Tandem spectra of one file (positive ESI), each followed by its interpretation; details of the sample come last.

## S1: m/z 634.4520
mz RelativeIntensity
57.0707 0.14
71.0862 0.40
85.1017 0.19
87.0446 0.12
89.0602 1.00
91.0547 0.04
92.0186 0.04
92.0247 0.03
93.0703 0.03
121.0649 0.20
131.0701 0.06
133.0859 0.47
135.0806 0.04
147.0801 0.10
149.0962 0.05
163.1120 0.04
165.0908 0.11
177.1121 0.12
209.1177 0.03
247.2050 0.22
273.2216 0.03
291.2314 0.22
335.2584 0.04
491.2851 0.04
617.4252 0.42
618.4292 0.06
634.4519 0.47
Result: [M+NH4]+, C33H60O10, CCCCCCCCCc1ccc(OCCOCCOCCOCCOCCOCCOCCOCCOCCO)cc1, Nonoxynol-9 [level 2]. RT = 198 s.
Peaks: 57.0707 = C4H9+ from *CCCC; 71.0862 = C5H11+ from *CCCCC; 85.1017 = C6H13+ from *CCCCCC; 87.0446 = C4H7O2+; 89.0602 = C4H9O2+ from *CCOCCO; 91.0547 = C7H7+ benzyl/tropylium; 93.0703 = C7H9+; 121.0649 = C8H9O+; 131.0701 = C6H11O3+; 133.0859 = C6H13O3+ from *CCOCCOCCO; 135.0806 = C9H11O+; 147.0801 = C10H11O+; 149.0962 = C10H13O+; 163.1120 = C11H15O+; 165.0908 = C10H13O2+; 177.1121 = C8H17O4+ from *CCOCCOCCOCCO; 209.1177 = C12H17O3+; 273.2216 = C19H29O+; 335.2584 = C21H35O3+ from *CCOCCOCCOc1ccc(CCCCCCCCC)cc1; 491.2851 = C24H43O10+ from *c1ccc(OCCOCCOCCOCCOCCOCCOCCOCCOCCO)cc1; 634.4519 = C33H64NO10+ (precursor)

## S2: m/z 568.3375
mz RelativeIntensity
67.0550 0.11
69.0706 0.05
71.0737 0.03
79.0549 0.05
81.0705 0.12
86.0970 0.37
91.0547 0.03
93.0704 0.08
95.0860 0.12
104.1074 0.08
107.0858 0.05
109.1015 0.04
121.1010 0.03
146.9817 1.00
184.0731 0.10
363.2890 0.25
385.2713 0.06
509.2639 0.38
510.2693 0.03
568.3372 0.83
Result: [M+Na]+ of LPC 20:3, C28H52NO7P. Confidence 0.91. RT = 203 s.
Peaks: 67.0550 = C5H7+; 69.0706 = C5H9+; 79.0549 = C6H7+; 81.0705 = C6H9+; 86.0970 = C5H12N+; 93.0704 = C7H9+; 95.0860 = C7H11+; 104.1074 = C5H14NO+; 107.0858 = C8H11+; 146.9817 = C2H5NaO4P+; 363.2890 = C21H40NaO3+; 509.2639 = C25H43NaO7P+ loss of C3H9N; 568.3372 = C28H52NNaO7P+ (precursor)

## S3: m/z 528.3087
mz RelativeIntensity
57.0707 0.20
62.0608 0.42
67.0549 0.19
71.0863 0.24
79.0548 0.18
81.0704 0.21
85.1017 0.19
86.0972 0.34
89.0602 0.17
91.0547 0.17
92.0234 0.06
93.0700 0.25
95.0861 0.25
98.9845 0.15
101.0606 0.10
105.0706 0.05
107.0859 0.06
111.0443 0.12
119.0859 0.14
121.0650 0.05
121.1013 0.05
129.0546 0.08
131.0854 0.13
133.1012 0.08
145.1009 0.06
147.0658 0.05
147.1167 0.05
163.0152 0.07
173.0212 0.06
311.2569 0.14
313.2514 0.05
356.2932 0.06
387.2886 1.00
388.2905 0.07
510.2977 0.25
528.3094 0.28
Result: Lipid: LPE 22:5 (C27H46NO7P, [M+H]+). RT = 205 s.
Peaks: 57.0707 = C4H9+; 62.0608 = C2H8NO+; 67.0549 = C5H7+; 71.0863 = C5H11+; 79.0548 = C6H7+; 81.0704 = C6H9+; 85.1017 = C6H13+; 91.0547 = C7H7+; 93.0700 = C7H9+; 95.0861 = C7H11+; 98.9845 = H4O4P+; 101.0606 = C5H9O2+; 105.0706 = C8H9+; 107.0859 = C8H11+; 111.0443 = C6H7O2+; 119.0859 = C9H11+; 121.0650 = C8H9O+; 121.1013 = C9H13+; 129.0546 = C6H9O3+; 131.0854 = C10H11+; 133.1012 = C10H13+; 145.1009 = C11H13+; 147.0658 = C6H11O4+; 147.1167 = C11H15+; 163.0152 = C5H8O4P+; 173.0212 = C3H10O6P+; 528.3094 = C27H47NO7P+ (precursor)

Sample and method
Species: Homo sapiens
Instrument: Q-Exactive MS
Study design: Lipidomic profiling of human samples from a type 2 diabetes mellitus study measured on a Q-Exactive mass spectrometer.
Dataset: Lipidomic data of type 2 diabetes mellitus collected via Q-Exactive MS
